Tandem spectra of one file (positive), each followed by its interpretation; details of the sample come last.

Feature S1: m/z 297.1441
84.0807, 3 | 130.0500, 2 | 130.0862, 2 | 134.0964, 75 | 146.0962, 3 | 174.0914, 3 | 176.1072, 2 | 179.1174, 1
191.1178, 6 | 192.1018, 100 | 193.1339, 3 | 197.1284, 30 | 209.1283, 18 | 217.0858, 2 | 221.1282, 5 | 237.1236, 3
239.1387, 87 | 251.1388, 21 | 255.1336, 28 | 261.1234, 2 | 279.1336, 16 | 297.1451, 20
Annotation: C14H21N2O5+; most likely C14H20N2O5 as [M+H]+. No structure assigned. Likely class: Carboxylic acids and derivatives. Eluted at 9.9 min.
Assigned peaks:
  297.1451 C14H21N2O5+ (precursor)
  279.1336 C14H19N2O4+
  255.1336 C12H19N2O4+
  251.1388 C13H19N2O3+
  239.1387 C12H19N2O3+
  221.1282 C12H17N2O2+
  209.1283 C11H17N2O2+
  197.1284 C10H17N2O2+
  192.1018 C11H14NO2+
  191.1178 C11H15N2O+
  134.0964 C9H12N+
Possible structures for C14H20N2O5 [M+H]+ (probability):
  CC(=O)NC(CCCCn1cccc1C(=O)CO)C(=O)O (in silico) 0.11
  CC(=O)NC(CCCCn1c(C=O)ccc1CO)C(=O)O (in silico) 0.03
  other 0.86

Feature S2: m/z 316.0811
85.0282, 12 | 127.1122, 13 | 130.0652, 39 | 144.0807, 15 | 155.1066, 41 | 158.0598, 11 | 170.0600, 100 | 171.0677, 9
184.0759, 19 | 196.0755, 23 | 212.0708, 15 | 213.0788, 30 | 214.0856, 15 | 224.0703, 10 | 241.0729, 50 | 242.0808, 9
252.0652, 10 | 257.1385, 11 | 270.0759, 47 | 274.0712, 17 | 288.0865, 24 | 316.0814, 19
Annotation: C16H14NO6+; most likely C16H13NO6 as [M+H]+. No structure assigned. Eluted at 9.9 min.
Assigned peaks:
  316.0814 C16H14NO6+ (precursor)
  288.0865 C15H14NO5+
  274.0712 C14H12NO5+
  270.0759 C15H12NO4+
  252.0652 C15H10NO3+
  242.0808 C14H12NO3+
  241.0729 C14H11NO3+•
  224.0703 C14H10NO2+
  214.0856 C13H12NO2+
  213.0788 C13H11NO2+•
  212.0708 C13H10NO2+
  196.0755 C13H10NO+
  184.0759 C12H10NO+
  170.0600 C11H8NO+
  158.0598 C10H8NO+
  144.0807 C10H10N+
  130.0652 C9H8N+
  85.0282 C4H5O2+

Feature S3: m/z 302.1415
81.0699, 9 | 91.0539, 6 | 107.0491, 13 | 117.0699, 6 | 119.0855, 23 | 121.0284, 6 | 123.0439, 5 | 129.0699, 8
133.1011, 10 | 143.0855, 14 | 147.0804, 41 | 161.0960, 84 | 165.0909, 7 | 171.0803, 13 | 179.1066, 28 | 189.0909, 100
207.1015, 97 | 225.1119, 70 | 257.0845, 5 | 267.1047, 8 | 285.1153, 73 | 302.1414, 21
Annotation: Ion formula C14H24NO4S+; adduct and structure open. Eluted at 10.0 min.
Assigned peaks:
  302.1414 C14H24NO4S+ (precursor)
  285.1153 C14H21O4S+
  267.1047 C14H19O3S+
  257.0845 C12H17O4S+
  225.1119 C12H17O4+
  207.1015 C12H15O3+
  189.0909 C12H13O2+
  179.1066 C11H15O2+
  171.0803 C12H11O+
  165.0909 C10H13O2+
  161.0960 C11H13O+
  147.0804 C10H11O+
  143.0855 C11H11+
  133.1011 C10H13+
  129.0699 C10H9+
  123.0439 C7H7O2+
  121.0284 C7H5O2+
  119.0855 C9H11+
  117.0699 C9H9+
  107.0491 C7H7O+
  91.0539 C7H7+
  81.0699 C6H9+

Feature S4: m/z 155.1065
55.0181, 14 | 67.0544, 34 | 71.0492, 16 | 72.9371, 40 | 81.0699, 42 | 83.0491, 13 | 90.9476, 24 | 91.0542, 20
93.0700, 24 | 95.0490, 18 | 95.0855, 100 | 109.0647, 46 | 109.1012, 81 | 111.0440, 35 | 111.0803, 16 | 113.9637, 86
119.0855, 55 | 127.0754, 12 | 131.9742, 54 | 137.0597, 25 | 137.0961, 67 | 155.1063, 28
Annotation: Ion formula C9H15O2+; adduct and structure open. Eluted at 9.9 min.
Assigned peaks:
  155.1063 C9H15O2+ (precursor)
  137.0961 C9H13O+
  127.0754 C7H11O2+
  119.0855 C9H11+
  111.0803 C7H11O+
  111.0440 C6H7O2+
  109.1012 C8H13+
  109.0647 C7H9O+
  95.0855 C7H11+
  95.0490 C6H7O+
  93.0700 C7H9+
  91.0542 C7H7+
  83.0491 C5H7O+
  81.0699 C6H9+
  71.0492 C4H7O+
  67.0544 C5H7+
  55.0181 C3H3O+

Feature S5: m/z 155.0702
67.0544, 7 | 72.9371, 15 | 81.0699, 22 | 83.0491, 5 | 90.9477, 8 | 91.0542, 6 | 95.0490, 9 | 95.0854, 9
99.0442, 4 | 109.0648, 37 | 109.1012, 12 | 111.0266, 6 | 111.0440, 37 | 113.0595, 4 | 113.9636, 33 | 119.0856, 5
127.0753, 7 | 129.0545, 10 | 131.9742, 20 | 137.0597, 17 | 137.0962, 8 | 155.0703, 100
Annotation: Ion formula C8H11O3+; adduct and structure open. Eluted at 9.9 min.
Assigned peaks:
  155.0703 C8H11O3+ (precursor)
  137.0597 C8H9O2+
  129.0545 C6H9O3+
  127.0753 C7H11O2+
  113.0595 C6H9O2+
  111.0440 C6H7O2+
  109.0648 C7H9O+
  99.0442 C5H7O2+
  95.0490 C6H7O+
  91.0542 C7H7+
  83.0491 C5H7O+
  81.0699 C6H9+
  67.0544 C5H7+

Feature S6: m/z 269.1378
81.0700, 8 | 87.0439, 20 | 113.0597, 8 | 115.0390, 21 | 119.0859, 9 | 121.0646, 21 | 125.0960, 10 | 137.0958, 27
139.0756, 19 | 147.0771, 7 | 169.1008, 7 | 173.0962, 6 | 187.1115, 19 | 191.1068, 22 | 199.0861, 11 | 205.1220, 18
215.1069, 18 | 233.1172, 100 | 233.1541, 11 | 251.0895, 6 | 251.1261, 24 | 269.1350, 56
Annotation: Not annotated. Eluted at 10.0 min.

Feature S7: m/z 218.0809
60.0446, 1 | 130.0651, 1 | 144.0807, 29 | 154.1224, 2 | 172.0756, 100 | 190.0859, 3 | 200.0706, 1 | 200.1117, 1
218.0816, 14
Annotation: Ion formula C12H12NO3+; adduct and structure open. Eluted at 10.0 min.
Assigned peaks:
  218.0816 C12H12NO3+ (precursor)
  172.0756 C11H10NO+
  144.0807 C10H10N+

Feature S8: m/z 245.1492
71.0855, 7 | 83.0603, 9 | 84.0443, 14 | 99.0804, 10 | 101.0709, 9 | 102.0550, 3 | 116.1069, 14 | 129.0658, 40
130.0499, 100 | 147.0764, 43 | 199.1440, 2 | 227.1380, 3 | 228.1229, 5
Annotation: [M+H]+ of C11H20N2O4; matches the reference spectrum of CCCCCC(=O)NC(CCC(N)=O)C(=O)O. Eluted at 9.9 min.
Assigned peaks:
  228.1229 C11H18NO4+
  227.1380 C11H19N2O3+
  199.1440 C10H19N2O2+
  147.0764 C5H11N2O3+ (*NC(CCC(N)=O)C(=O)O)
  130.0499 C5H8NO3+ (*C(CCC(N)=O)C(=O)O)
  129.0658 C5H9N2O2+
  116.1069 C6H14NO+ (*NC(=O)CCCCC)
  102.0550 C4H8NO2+
  101.0709 C4H9N2O+
  99.0804 C6H11O+ (*C(=O)CCCCC)
  84.0443 C4H6NO+
  83.0603 C4H7N2+
  71.0855 C5H11+ (*CCCCC)

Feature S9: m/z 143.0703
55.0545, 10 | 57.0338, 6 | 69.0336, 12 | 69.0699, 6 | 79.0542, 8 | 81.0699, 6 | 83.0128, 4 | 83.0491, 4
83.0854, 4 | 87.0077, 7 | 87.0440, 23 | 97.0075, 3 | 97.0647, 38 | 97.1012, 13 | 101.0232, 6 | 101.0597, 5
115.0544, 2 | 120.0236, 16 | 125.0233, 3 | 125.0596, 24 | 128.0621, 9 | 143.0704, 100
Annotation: Ion formula C7H11O3+; adduct and structure open. Eluted at 9.9 min.
Assigned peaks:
  143.0704 C7H11O3+ (precursor)
  125.0596 C7H9O2+
  101.0597 C5H9O2+
  101.0232 C4H5O3+
  97.0647 C6H9O+
  87.0440 C4H7O2+
  87.0077 C3H3O3+
  83.0491 C5H7O+
  83.0128 C4H3O2+
  81.0699 C6H9+
  79.0542 C6H7+
  69.0699 C5H9+
  69.0336 C4H5O+
  57.0338 C3H5O+
  55.0545 C4H7+

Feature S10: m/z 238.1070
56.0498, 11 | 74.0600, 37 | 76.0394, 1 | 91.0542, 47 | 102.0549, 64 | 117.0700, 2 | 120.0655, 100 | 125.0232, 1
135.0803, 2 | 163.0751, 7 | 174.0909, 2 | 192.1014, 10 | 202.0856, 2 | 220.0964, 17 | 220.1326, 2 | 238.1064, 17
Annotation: C12H15NO4, [M+H]+, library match (level 2). SMILES CC(O)C(NC(=O)Cc1ccccc1)C(=O)O. Eluted at 10.0 min.
Assigned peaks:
  238.1064 C12H16NO4+ (precursor)
  220.0964 C12H14NO3+
  202.0856 C12H12NO2+
  192.1014 C11H14NO2+
  174.0909 C11H12NO+
  120.0655 C4H10NO3+ (*NC(C(=O)O)C(C)O)
  102.0549 C4H8NO2+
  91.0542 C7H7+ benzyl/tropylium
  74.0600 C3H8NO+
  56.0498 C3H6N+

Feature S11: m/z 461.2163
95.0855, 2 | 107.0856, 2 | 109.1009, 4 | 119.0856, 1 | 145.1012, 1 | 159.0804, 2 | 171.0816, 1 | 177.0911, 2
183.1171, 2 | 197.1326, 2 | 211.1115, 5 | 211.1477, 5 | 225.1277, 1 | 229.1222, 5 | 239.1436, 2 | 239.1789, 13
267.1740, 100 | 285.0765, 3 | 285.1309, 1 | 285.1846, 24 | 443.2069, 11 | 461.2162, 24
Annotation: Ion formula C25H33O8+; adduct and structure open. Eluted at 10.0 min.
Assigned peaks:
  461.2162 C25H33O8+ (precursor)
  443.2069 C25H31O7+
  285.1846 C19H25O2+
  267.1740 C19H23O+
  239.1789 C18H23+
  229.1222 C15H17O2+
  211.1477 C16H19+
  211.1115 C15H15O+

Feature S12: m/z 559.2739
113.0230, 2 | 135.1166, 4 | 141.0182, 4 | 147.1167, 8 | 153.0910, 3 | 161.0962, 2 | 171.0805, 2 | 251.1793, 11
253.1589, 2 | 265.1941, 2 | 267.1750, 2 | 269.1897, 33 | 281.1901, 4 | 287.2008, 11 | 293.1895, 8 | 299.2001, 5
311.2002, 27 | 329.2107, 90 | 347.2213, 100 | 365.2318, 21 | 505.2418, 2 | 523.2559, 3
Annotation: C27H43O12+; most likely C27H42O12 as [M+H]+. No structure assigned. Likely class: Steroids and steroid derivatives. Eluted at 9.9 min.
Assigned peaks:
  365.2318 C21H33O5+
  347.2213 C21H31O4+
  329.2107 C21H29O3+
  299.2001 C20H27O2+
  293.1895 C21H25O+
  287.2008 C19H27O2+
  281.1901 C20H25O+
  269.1897 C19H25O+
  251.1793 C19H23+
  147.1167 C11H15+

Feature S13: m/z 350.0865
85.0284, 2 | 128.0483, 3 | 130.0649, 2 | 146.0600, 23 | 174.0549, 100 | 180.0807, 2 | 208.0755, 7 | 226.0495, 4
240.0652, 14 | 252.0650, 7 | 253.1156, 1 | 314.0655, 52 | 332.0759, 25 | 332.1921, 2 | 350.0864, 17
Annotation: Ion formula C16H16NO8+; adduct and structure open. Eluted at 9.8 min.
Assigned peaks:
  350.0864 C16H16NO8+ (precursor)
  332.0759 C16H14NO7+
  314.0655 C16H12NO6+
  252.0650 C15H10NO3+
  240.0652 C14H10NO3+
  208.0755 C14H10NO+
  174.0549 C10H8NO2+
  146.0600 C9H8NO+

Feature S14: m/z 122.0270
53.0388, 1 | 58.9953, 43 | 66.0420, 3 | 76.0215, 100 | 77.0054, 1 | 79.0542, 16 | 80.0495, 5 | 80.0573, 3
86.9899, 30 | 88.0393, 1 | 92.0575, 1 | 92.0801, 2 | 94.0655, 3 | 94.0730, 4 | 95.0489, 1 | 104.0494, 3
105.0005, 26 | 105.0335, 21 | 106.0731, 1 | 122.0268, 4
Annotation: [M+H]+ of Cysteine (C3H7NO2S); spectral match. NC(CS)C(=O)O. Eluted at 9.9 min.
Assigned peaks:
  122.0268 C3H8NO2S+ (precursor)
  105.0005 C3H5O2S+
  86.9899 C3H3OS+
  76.0215 C2H6NS+
  58.9953 C2H3S+

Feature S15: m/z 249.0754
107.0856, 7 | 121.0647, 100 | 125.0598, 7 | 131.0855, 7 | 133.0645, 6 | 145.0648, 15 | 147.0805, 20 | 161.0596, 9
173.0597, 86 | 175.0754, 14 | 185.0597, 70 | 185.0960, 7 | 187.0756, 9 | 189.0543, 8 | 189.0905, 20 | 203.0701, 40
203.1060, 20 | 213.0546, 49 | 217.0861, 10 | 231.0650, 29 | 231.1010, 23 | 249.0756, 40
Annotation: Ion formula C13H13O5+; adduct and structure open. Eluted at 10.0 min.
Assigned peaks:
  249.0756 C13H13O5+ (precursor)
  231.0650 C13H11O4+
  213.0546 C13H9O3+
  203.0701 C12H11O3+
  189.0543 C11H9O3+
  187.0756 C12H11O2+
  185.0597 C12H9O2+
  175.0754 C11H11O2+
  173.0597 C11H9O2+
  161.0596 C10H9O2+
  147.0805 C10H11O+
  145.0648 C10H9O+
  133.0645 C9H9O+
  131.0855 C10H11+
  125.0598 C7H9O2+
  121.0647 C8H9O+

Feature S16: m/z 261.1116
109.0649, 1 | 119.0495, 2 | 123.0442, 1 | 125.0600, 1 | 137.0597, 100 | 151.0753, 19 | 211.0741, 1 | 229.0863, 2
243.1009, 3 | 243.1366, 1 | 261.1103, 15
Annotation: Ion formula C15H17O4+; adduct and structure open. Likely class: Stilbenes. Eluted at 10.0 min.
Assigned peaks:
  261.1103 C15H17O4+ (precursor)
  151.0753 C9H11O2+
  137.0597 C8H9O2+

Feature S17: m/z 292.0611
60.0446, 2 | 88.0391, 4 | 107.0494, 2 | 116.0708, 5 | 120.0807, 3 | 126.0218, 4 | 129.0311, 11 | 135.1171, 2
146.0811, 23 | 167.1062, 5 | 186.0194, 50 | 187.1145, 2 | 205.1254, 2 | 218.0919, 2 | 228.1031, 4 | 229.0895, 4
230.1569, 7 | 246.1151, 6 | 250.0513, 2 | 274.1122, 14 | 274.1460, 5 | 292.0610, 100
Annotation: C12H15NNaO4S+; most likely C12H15NO4S as [M+Na]+. No structure assigned. Likely class: Carboxylic acids and derivatives. Eluted at 9.9 min.
Assigned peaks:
  292.0610 C12H15NNaO4S+ (precursor)
  250.0513 C10H13NNaO3S+
  186.0194 C5H9NNaO3S+
  167.1062 C10H15O2+
  146.0811 C6H12NO3+
  129.0311 C7H6NaO+
  126.0218 C2H8NO3S+
  120.0807 C8H10N+
  116.0708 C5H10NO2+
  107.0494 C7H7O+
  88.0391 C3H6NO2+
  60.0446 C2H6NO+
Possible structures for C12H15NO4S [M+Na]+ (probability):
  CC(=O)NC(CSCc1ccc(O)cc1)C(=O)O 0.20
  CC(=O)NC(CSCc1ccccc1O)C(=O)O (in silico) 0.09
  other 0.71

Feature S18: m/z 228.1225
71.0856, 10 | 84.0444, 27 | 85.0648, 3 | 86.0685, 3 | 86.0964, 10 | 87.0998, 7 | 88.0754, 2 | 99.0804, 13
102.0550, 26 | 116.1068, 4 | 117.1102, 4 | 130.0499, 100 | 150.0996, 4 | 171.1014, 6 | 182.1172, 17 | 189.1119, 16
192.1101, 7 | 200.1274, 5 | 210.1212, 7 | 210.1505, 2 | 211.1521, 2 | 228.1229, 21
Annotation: Ion formula C11H18NO4+; adduct and structure open. Likely class: Carboxylic acids and derivatives. Eluted at 9.9 min.
Assigned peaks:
  228.1229 C11H18NO4+ (precursor)
  200.1274 C10H18NO3+
  189.1119 C9H17O4+
  182.1172 C10H16NO2+
  171.1014 C9H15O3+
  130.0499 C5H8NO3+
  116.1068 C6H14NO+
  102.0550 C4H8NO2+
  99.0804 C6H11O+
  86.0964 C5H12N+
  84.0444 C4H6NO+
  71.0856 C5H11+

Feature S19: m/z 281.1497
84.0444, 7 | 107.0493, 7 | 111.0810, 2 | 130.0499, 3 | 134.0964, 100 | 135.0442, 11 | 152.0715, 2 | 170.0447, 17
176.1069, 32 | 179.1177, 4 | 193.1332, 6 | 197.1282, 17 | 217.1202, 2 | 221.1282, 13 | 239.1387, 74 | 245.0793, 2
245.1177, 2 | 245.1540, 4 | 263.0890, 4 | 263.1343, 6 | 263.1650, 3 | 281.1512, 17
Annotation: Ion formula C14H21N2O4+; adduct and structure open. Likely class: Carboxylic acids and derivatives. Eluted at 9.9 min.
Assigned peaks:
  281.1512 C14H21N2O4+ (precursor)
  239.1387 C12H19N2O3+
  221.1282 C12H17N2O2+
  197.1282 C10H17N2O2+
  193.1332 C11H17N2O+
  179.1177 C10H15N2O+
  176.1069 C11H14NO+
  170.0447 C7H8NO4+
  135.0442 C8H7O2+
  134.0964 C9H12N+
  107.0493 C7H7O+
  84.0444 C4H6NO+
Possible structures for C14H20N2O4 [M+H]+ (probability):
  CC(=O)NC(CCCCn1c(C)ccc1C=O)C(=O)O (in silico) 0.14
  CC(=O)NC1C=CC(CCC(NC(C)=O)C(=O)O)C=C1 0.09
  CC(=O)NC(CCCCn1cccc1C(C)=O)C(=O)O (in silico) 0.04
  other 0.73

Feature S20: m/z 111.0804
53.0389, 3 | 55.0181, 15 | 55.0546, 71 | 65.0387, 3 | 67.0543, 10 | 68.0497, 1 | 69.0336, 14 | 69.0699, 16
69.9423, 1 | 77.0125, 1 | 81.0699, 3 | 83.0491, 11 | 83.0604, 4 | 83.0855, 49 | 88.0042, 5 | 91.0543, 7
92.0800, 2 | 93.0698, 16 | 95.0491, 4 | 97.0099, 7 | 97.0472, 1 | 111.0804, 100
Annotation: Ion formula C7H11O+; adduct and structure open. Eluted at 10.0 min.
Assigned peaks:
  111.0804 C7H11O+ (precursor)
  95.0491 C6H7O+
  93.0698 C7H9+
  83.0855 C6H11+
  83.0491 C5H7O+
  81.0699 C6H9+
  69.0699 C5H9+
  69.0336 C4H5O+
  67.0543 C5H7+
  65.0387 C5H5+
  55.0546 C4H7+
  55.0181 C3H3O+
  53.0389 C4H5+

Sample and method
Source: Homo sapiens
Sample: method: LC-MS/MS positive, data-dependent MS2 setting IE1; treatment: smokers; material: urine
Dataset: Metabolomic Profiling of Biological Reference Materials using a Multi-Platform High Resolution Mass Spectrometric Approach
